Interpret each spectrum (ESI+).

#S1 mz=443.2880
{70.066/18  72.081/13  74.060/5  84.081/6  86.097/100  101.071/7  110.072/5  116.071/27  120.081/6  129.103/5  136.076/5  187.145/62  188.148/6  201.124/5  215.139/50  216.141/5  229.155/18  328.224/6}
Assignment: C21H39N4O6+; most likely C21H38N4O6 as [M+H]+. No structure assigned. RT = 2.4 min.
Peaks:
70.066 C4H8N+
72.081 C4H10N+
74.060 C3H8NO+
84.081 C5H10N+
86.097 C5H12N+
101.071 C4H9N2O+
110.072 C5H8N3+
116.071 C5H10NO2+
120.081 C8H10N+
129.103 C6H13N2O+
136.076 C8H10NO+
187.145 C9H19N2O2+
201.124 C9H17N2O3+
215.139 C10H19N2O3+
229.155 C11H21N2O3+
328.224 C16H30N3O4+ (loss of C5H9NO2)
Possible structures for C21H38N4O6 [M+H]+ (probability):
0.07 CCC(C)C(NC(=O)C(N)C(C)O)C(=O)NC(C(=O)N1CCCC1C(=O)O)C(C)CC (in silico)
0.04 CCC(C)C(NC(=O)C(N)C(C)O)C(=O)NC(CC(C)C)C(=O)N1CCCC1C(=O)O (in silico)
0.89 none of these

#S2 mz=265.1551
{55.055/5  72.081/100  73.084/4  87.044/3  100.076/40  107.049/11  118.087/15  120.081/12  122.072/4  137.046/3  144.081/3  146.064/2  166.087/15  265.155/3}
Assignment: C14H21N2O3+; most likely C14H20N2O3 as [M+H]+. No structure assigned. Class: Carboxylic acids and derivatives. RT = 2.4 min.
Peaks:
55.055 C4H7+
72.081 C4H10N+ (loss of C10H11NO3)
100.076 C5H10NO+ (loss of C9H11NO2)
107.049 C7H7O+ (loss of C7H14N2O2)
118.087 C5H12NO2+ (loss of C9H9NO)
120.081 C8H10N+ (loss of C6H11NO3)
166.087 C9H12NO2+ (loss of C5H9NO)
265.155 precursor
Possible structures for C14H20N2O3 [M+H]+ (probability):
0.39 Valylphenylalanine, CC(C)C(N)C(=O)NC(Cc1ccccc1)C(=O)O
0.61 none of these

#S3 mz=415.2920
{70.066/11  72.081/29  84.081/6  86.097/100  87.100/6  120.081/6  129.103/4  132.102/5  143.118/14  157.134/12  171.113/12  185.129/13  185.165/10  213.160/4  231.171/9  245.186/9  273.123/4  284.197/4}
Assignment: C20H39N4O5+; most likely C20H38N4O5 as [M+H]+. No structure assigned. Class: Polypeptides. RT = 2.5 min.
Peaks:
70.066 C4H8N+
72.081 C4H10N+
84.081 C5H10N+
86.097 C5H12N+
120.081 C8H10N+
132.102 C6H14NO2+
143.118 C7H15N2O+
157.134 C8H17N2O+
171.113 C8H15N2O2+
185.129 C9H17N2O2+
185.165 C10H21N2O+
213.160 C11H21N2O2+
231.171 C11H23N2O3+ (loss of C9H16N2O2)
245.186 C12H25N2O3+ (loss of C8H14N2O2)
Possible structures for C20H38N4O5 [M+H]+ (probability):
0.07 CCC(C)C(NC(=O)C(NC(=O)C(NC(=O)C(C)N)C(C)CC)C(C)C)C(=O)O (in silico)
0.03 CCC(C)C(NC(=O)C(C)N)C(=O)NC(C(=O)NC(CC(C)C)C(=O)O)C(C)C (in silico)
0.90 none of these

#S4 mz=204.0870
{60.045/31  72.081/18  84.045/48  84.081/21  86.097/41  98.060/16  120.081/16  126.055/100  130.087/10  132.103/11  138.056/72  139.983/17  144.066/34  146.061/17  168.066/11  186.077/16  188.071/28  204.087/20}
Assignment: Ion formula C8H14NO5+; adduct and structure open. Class: Organooxygen compounds. RT = 2.5 min.
Peaks:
60.045 C2H6NO+ (loss of C6H8O4)
72.081 C4H10N+ (loss of C4H4O5)
84.045 C4H6NO+ (loss of C4H8O4)
84.081 C5H10N+ (loss of C3H4O5)
86.097 C5H12N+ (loss of C3H2O5)
98.060 C5H8NO+ (loss of C3H6O4)
126.055 C6H8NO2+ (loss of C2H6O3)
130.087 C6H12NO2+ (loss of C2H2O3)
132.103 C6H14NO2+ (loss of C2O3)
138.056 C7H8NO2+ (loss of CH6O3)
144.066 C6H10NO3+ (loss of C2H4O2)
168.066 C8H10NO3+ (loss of 2 H2O)
186.077 C8H12NO4+ (loss of H2O)
204.087 precursor

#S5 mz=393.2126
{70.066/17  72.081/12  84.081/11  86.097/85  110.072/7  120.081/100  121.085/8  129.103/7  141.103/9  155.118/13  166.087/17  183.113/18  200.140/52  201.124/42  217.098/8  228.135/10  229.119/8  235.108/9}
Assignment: C19H29N4O5+; most likely C19H28N4O5 as [M+H]+. No structure assigned. Class: Polypeptides. RT = 2.5 min.
Peaks:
70.066 C4H8N+
72.081 C4H10N+
84.081 C5H10N+
86.097 C5H12N+
110.072 C5H8N3+
120.081 C8H10N+
129.103 C6H13N2O+
141.103 C7H13N2O+
155.118 C8H15N2O+
166.087 C9H12NO2+
183.113 C9H15N2O2+
200.140 C9H18N3O2+ (loss of C10H11NO3)
201.124 C9H17N2O3+ (loss of C10H12N2O2)
217.098 C12H13N2O2+ (loss of C7H16N2O3)
228.135 C10H18N3O3+ (loss of C9H11NO2)
229.119 C10H17N2O4+ (loss of C9H12N2O)
235.108 C12H15N2O3+ (loss of C7H14N2O2)

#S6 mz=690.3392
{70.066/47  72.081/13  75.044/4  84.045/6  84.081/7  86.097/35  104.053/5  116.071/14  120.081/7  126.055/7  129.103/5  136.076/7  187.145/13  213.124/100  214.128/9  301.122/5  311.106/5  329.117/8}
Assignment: Ion formula C30H52N5O11S+; adduct and structure open. RT = 2.5 min.
Peaks:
70.066 C4H8N+
72.081 C4H10N+
75.044 C3H7O2+
84.045 C4H6NO+
84.081 C5H10N+
86.097 C5H12N+
104.053 C4H10NS+
116.071 C5H10NO2+
120.081 C8H10N+
126.055 C6H8NO2+
129.103 C6H13N2O+
136.076 C8H10NO+
187.145 C9H19N2O2+
213.124 C10H17N2O3+
301.122 C13H21N2O4S+
311.106 C14H19N2O4S+
329.117 C14H21N2O5S+

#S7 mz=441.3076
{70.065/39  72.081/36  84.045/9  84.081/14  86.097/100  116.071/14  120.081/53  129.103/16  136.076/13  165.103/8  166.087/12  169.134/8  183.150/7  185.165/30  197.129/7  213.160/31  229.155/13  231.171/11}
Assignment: C22H41N4O5+; most likely C22H40N4O5 as [M+H]+. No structure assigned. RT = 2.6 min.
Peaks:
70.065 C4H8N+
72.081 C4H10N+
84.045 C4H6NO+
84.081 C5H10N+
86.097 C5H12N+
116.071 C5H10NO2+
120.081 C8H10N+
129.103 C6H13N2O+
136.076 C8H10NO+
165.103 C9H13N2O+
166.087 C9H12NO2+
169.134 C9H17N2O+
183.150 C10H19N2O+
185.165 C10H21N2O+
197.129 C10H17N2O2+
213.160 C11H21N2O2+
229.155 C11H21N2O3+
231.171 C11H23N2O3+

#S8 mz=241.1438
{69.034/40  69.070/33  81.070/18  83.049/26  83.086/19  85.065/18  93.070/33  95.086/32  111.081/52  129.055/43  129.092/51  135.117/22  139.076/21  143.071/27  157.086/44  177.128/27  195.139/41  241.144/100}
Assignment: C13H21O4+; most likely C13H20O4 as [M+H]+. No structure assigned. RT = 2.6 min.
Peaks:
69.034 C4H5O+ (loss of C9H16O3)
69.070 C5H9+ (loss of C8H12O4)
81.070 C6H9+ (loss of C7H12O4)
83.049 C5H7O+ (loss of C8H14O3)
83.086 C6H11+ (loss of C7H10O4)
85.065 C5H9O+ (loss of C8H12O3)
93.070 C7H9+ (loss of C6H12O4)
95.086 C7H11+ (loss of C6H10O4)
111.081 C7H11O+ (loss of C6H10O3)
129.055 C6H9O3+ (loss of C7H12O)
129.092 C7H13O2+ (loss of C6H8O2)
135.117 C10H15+ (loss of C3H6O4)
139.076 C8H11O2+ (loss of C5H10O2)
143.071 C7H11O3+ (loss of C6H10O)
157.086 C8H13O3+ (loss of C5H8O)
177.128 C12H17O+ (loss of CH2O2 + H2O)
195.139 C12H19O2+ (loss of CH2O2)
241.144 precursor

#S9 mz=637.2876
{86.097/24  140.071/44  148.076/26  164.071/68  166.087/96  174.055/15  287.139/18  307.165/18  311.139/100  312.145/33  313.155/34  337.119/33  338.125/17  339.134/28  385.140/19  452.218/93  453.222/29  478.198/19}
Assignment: C33H41N4O9+; most likely C33H40N4O9 as [M+H]+. No structure assigned. Class: Tetrapyrroles and derivatives. RT = 2.6 min.
Peaks:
86.097 C5H12N+
140.071 C7H10NO2+
148.076 C9H10NO+
164.071 C9H10NO2+
166.087 C9H12NO2+
174.055 C10H8NO2+
287.139 C16H19N2O3+
307.165 C16H23N2O4+
311.139 C18H19N2O3+
313.155 C18H21N2O3+
337.119 C19H17N2O4+
338.125 C16H20NO7+
339.134 C19H19N2O4+
385.140 C20H21N2O6+
452.218 C25H30N3O5+ (loss of C8H11NO4)
478.198 C26H28N3O6+ (loss of C7H13NO3)
Possible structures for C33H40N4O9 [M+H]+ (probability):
0.06 CC1=C(CCC(=O)O)C(=Cc2[nH]c(CC3NC(=O)C(C(O)CO)=C3C)c(C)c2CCC(=O)O)N=C1C=C1NC(=O)C(C)=C1CCO (in silico)
0.05 Cc1c(C=O)[nH]c(Cc2[nH]c3c(c2C)C(=O)C(C(=O)O)C3c2[nH]c(CC3NC(=O)C(CO)C3C)c(C)c2CCC(=O)O)c1CCO (in silico)
0.89 none of these

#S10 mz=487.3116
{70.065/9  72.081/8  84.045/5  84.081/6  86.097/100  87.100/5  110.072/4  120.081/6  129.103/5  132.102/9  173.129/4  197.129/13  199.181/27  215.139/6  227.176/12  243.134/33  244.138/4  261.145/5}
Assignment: Ion formula C23H43N4O7+; adduct and structure open. RT = 2.7 min.
Peaks:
70.065 C4H8N+
72.081 C4H10N+
84.045 C4H6NO+
84.081 C5H10N+
86.097 C5H12N+
120.081 C8H10N+
129.103 C6H13N2O+
132.102 C6H14NO2+
197.129 C10H17N2O2+
199.181 C11H23N2O+
215.139 C10H19N2O3+
227.176 C12H23N2O2+
243.134 C11H19N2O4+
261.145 C11H21N2O5+

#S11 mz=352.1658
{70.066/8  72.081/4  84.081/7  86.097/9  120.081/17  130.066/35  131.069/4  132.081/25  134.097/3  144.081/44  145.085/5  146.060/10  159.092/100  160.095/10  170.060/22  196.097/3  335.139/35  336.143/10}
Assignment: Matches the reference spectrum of Trp-Phe. Formula C20H21N3O3, ion [M+H]+, structure NC(Cc1c[nH]c2ccccc12)C(=O)NC(Cc1ccccc1)C(=O)O. (Organic acids and derivatives > Carboxylic acids and derivatives). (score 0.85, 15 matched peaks). RT = 2.7 min.
Peaks:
120.081 C8H10N+ phenylalanine immonium
130.066 C9H8N+ indolylmethyl (quinolinium)
132.081 C9H10N+ (piece *Cc1c[nH]c2ccccc12)
144.081 C10H10N+
146.060 C9H8NO+
159.092 C10H11N2+ tryptophan immonium
170.060 C11H8NO+ (loss of C9H14N2O2)
335.139 C20H19N2O3+ (loss of NH3)

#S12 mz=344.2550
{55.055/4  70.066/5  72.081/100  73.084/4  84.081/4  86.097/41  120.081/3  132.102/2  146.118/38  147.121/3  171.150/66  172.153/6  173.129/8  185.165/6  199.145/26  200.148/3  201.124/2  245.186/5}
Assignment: C17H34N3O4+; most likely C17H33N3O4 as [M+H]+. No structure assigned. Class: Polypeptides. RT = 2.7 min.
Peaks:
70.066 C4H8N+
72.081 C4H10N+
84.081 C5H10N+
86.097 C5H12N+
146.118 C7H16NO2+ (loss of C10H18N2O2)
171.150 C9H19N2O+ (loss of C8H15NO3)
173.129 C8H17N2O2+ (loss of C9H17NO2)
185.165 C10H21N2O+ (loss of C7H13NO3)
199.145 C10H19N2O2+ (loss of C7H15NO2)
245.186 C12H25N2O3+ (loss of C5H9NO)
Possible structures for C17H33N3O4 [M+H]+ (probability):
0.10 CCC(C)C(NC(=O)C(NC(=O)C(N)C(C)C)C(C)C)C(=O)OC (in silico)
0.90 none of these

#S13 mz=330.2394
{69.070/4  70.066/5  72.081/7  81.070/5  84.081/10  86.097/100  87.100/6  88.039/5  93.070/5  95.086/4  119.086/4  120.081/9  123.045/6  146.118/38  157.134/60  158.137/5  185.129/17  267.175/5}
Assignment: C16H32N3O4+; most likely C16H31N3O4 as [M+H]+. No structure assigned. Class: Polypeptides. RT = 2.7 min.
Peaks:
69.070 C5H9+
70.066 C4H8N+
72.081 C4H10N+
81.070 C6H9+
84.081 C5H10N+
86.097 C5H12N+
88.039 C3H6NO2+
93.070 C7H9+
95.086 C7H11+
119.086 C9H11+
120.081 C8H10N+
123.045 C7H7O2+
146.118 C7H16NO2+ (loss of C9H16N2O2)
157.134 C8H17N2O+ (loss of C8H15NO3)
185.129 C9H17N2O2+ (loss of C7H15NO2)

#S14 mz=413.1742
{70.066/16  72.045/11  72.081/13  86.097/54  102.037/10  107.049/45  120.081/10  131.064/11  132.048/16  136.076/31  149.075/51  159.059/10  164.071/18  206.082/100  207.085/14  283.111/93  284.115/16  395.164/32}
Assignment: C19H29N2O6S+; most likely C19H28N2O6S as [M+H]+. No structure assigned. RT = 2.7 min.
Peaks:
70.066 C4H8N+
72.045 C3H6NO+
72.081 C4H10N+
86.097 C5H12N+
102.037 C4H8NS+
107.049 C7H7O+
120.081 C8H10N+
131.064 C5H11N2S+
132.048 C5H10NOS+
136.076 C8H10NO+
149.075 C5H13N2OS+
159.059 C6H11N2OS+
164.071 C9H10NO2+
206.082 C11H12NO3+
283.111 C13H19N2O3S+ (loss of C6H10O3)
395.164 C19H27N2O5S+ (loss of H2O)
Possible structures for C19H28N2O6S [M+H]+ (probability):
0.17 CC(C)(CO)C(O)C(=O)NCCC(=O)NCCSC(=O)Cc1ccc(O)cc1 (in silico)
0.83 none of these

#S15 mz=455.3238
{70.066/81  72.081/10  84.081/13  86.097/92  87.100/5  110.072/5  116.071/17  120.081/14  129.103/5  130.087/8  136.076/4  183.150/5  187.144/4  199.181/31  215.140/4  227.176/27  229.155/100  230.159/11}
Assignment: Ion formula C23H43N4O5+; adduct and structure open. Class: Polypeptides. RT = 2.7 min.
Peaks:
70.066 C4H8N+
72.081 C4H10N+
84.081 C5H10N+
86.097 C5H12N+
110.072 C5H8N3+
116.071 C5H10NO2+
120.081 C8H10N+
129.103 C6H13N2O+
130.087 C6H12NO2+
136.076 C8H10NO+
183.150 C10H19N2O+
187.144 C9H19N2O2+
199.181 C11H23N2O+
227.176 C12H23N2O2+
229.155 C11H21N2O3+

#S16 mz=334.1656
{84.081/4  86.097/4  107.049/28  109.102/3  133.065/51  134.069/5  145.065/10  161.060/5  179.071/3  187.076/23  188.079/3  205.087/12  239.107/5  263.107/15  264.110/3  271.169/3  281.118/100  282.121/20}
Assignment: C18H24NO5+; most likely C18H20O5 as [M+NH4]+. No structure assigned. RT = 2.8 min.
Peaks:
107.049 C7H7O+
133.065 C9H9O+
145.065 C10H9O+ (loss of C8H15NO4)
161.060 C10H9O2+ (loss of C8H15NO3)
187.076 C12H11O2+ (loss of C6H13NO3)
205.087 C12H13O3+ (loss of C6H11NO2)
239.107 C16H15O2+ (loss of C2H9NO3)
263.107 C18H15O2+ (loss of H9NO3)
281.118 C18H17O3+ (loss of 2 H2O + NH3)

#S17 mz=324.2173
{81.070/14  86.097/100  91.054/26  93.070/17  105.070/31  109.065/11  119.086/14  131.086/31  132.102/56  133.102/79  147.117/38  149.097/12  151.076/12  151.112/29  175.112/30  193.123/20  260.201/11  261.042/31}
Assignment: Formula C18H29NO4, ion [M+H]+. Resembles JA-L-Ile (CCC=CCC1C(=O)CCC1CC(=O)NC(C(=O)O)C(C)CC) but not peak for peak; possibly an isomer. (Organic acids and derivatives > Carboxylic acids and derivatives). RT = 2.8 min.
Peaks:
81.070 C6H9+
86.097 C5H12N+
91.054 C7H7+
93.070 C7H9+
105.070 C8H9+
109.065 C7H9O+
119.086 C9H11+
131.086 C10H11+ (loss of C8H19NO4)
132.102 C6H14NO2+ (loss of C12H16O2)
133.102 C10H13+ (loss of C8H17NO4)
147.117 C11H15+ (loss of C7H15NO4)
149.097 C10H13O+ (loss of C8H17NO3)
151.112 C10H15O+ (loss of C8H15NO3)
175.112 C12H15O+ (loss of C6H15NO3)
193.123 C12H17O2+ (loss of C6H13NO2)
260.201 C17H26NO+ (loss of CH2O2 + H2O)

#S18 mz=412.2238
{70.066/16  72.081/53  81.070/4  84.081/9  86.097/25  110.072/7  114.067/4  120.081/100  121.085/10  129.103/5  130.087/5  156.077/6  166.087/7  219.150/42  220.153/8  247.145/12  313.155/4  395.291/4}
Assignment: C23H30N3O4+; most likely C23H29N3O4 as [M+H]+. No structure assigned. RT = 2.8 min.
Peaks:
70.066 C4H8N+
72.081 C4H10N+
84.081 C5H10N+
86.097 C5H12N+
110.072 C5H8N3+
114.067 C4H8N3O+
120.081 C8H10N+
129.103 C6H13N2O+
130.087 C6H12NO2+
156.077 C6H10N3O2+
166.087 C9H12NO2+
219.150 C13H19N2O+ (loss of C10H11NO3)
247.145 C14H19N2O2+ (loss of C9H11NO2)
Possible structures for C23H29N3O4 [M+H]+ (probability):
0.08 Val-Phe-Phe, CC(C)C(N)C(=O)NC(Cc1ccccc1)C(=O)NC(Cc1ccccc1)C(=O)O
0.04 Phe-Val-Phe, CC(C)C(NC(=O)C(N)Cc1ccccc1)C(=O)NC(Cc1ccccc1)C(=O)O
0.88 none of these

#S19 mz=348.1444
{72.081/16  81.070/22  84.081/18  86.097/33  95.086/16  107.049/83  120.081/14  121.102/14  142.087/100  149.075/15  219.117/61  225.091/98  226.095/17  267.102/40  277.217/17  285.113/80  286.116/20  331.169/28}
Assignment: Ion formula C18H22NO6+; adduct and structure open. RT = 2.8 min.
Peaks:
81.070 C6H9+
95.086 C7H11+
107.049 C7H7O+
121.102 C9H13+
219.117 C17H15+ (loss of CH7NO6)
225.091 C15H13O2+ (loss of C3H9NO4)
267.102 C17H15O3+ (loss of CH7NO3)
285.113 C17H17O4+ (loss of CH5NO2)

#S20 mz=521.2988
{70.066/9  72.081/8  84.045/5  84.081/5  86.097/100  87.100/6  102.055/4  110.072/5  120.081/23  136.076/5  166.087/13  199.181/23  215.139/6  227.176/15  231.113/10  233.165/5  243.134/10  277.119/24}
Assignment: C26H41N4O7+; most likely C26H40N4O7 as [M+H]+. No structure assigned. RT = 2.8 min.
Peaks:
70.066 C4H8N+
72.081 C4H10N+
84.045 C4H6NO+
84.081 C5H10N+
86.097 C5H12N+
102.055 C4H8NO2+
110.072 C5H8N3+
120.081 C8H10N+
136.076 C8H10NO+
166.087 C9H12NO2+
199.181 C11H23N2O+
215.139 C10H19N2O3+
227.176 C12H23N2O2+
231.113 C13H15N2O2+
233.165 C14H21N2O+
243.134 C11H19N2O4+
277.119 C14H17N2O4+
Possible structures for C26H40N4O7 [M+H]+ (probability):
0.11 CCC(C)C(N)C(=O)NC(C(=O)NC(CCC(=O)O)C(=O)NC(Cc1ccccc1)C(=O)O)C(C)CC (in silico)
0.04 CCC(C)C(N)C(=O)NC(CC(C)C)C(=O)NC(CCC(=O)O)C(=O)NC(Cc1ccccc1)C(=O)O (in silico)
0.04 CCC(C)C(NC(=O)C(N)CC(C)C)C(=O)NC(CCC(=O)O)C(=O)NC(Cc1ccccc1)C(=O)O (in silico)
0.81 none of these

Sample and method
Organism or sample type: Mus musculus
MS platform: Q-Exactive
Study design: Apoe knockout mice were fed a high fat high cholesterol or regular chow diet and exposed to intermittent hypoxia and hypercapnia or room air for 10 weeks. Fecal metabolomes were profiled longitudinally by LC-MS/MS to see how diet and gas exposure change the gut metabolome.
Genotype: Apoe knockout
Material: feces
Study: ApoEKO IHC mousegut
